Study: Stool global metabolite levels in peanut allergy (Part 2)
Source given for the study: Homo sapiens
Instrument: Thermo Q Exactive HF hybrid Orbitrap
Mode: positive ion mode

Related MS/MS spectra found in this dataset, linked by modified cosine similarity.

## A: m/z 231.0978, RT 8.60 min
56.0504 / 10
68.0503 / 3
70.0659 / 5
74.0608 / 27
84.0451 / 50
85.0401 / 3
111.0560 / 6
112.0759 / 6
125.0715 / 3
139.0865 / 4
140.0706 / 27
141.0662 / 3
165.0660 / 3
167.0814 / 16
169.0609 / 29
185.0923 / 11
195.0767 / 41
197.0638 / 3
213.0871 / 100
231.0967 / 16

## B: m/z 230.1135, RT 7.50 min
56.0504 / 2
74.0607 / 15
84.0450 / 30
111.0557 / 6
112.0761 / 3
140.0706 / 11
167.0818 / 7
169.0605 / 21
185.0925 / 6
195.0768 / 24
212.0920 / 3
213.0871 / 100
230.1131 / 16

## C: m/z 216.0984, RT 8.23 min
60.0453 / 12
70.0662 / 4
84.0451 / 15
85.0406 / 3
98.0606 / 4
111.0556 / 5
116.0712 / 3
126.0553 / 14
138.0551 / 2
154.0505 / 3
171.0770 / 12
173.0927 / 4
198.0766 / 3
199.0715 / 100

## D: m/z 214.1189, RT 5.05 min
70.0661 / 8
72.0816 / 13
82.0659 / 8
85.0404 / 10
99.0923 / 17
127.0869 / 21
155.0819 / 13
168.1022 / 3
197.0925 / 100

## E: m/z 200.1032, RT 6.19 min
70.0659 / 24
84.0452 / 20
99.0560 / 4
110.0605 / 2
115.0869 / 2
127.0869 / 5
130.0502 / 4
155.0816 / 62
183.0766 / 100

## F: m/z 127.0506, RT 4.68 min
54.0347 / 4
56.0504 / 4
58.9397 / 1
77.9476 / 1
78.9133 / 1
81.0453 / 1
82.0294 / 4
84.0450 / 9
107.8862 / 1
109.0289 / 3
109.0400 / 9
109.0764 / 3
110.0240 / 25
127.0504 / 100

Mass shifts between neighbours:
E = F +C3H7NO (73.0526)
C = E +O (15.9952)
D = E +CH2 (14.0156)
B = C +CH2 (14.0151)
A = B +O -HN (0.9843)

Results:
F: Neutral formula C5H6N2O2 ([M+H]+); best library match Thymine, SMILES Cc1cnc(O)nc1O. Stereochemistry is not determined.
E: Ion formula C8H14N3O3+; adduct and structure open. Likely class: Carboxylic acids and derivatives.
C: Ion formula C8H14N3O4+; adduct and structure open. Likely class: Carboxylic acids and derivatives.
D: Ion C9H16N3O3+, likely [M+H]+ of C9H15N3O3; structure open. Likely class: Carboxylic acids and derivatives.
B: Ion formula C9H16N3O4+; adduct and structure open.
A: Ion C9H15N2O5+, likely [M+H]+ of C9H14N2O5; structure open.
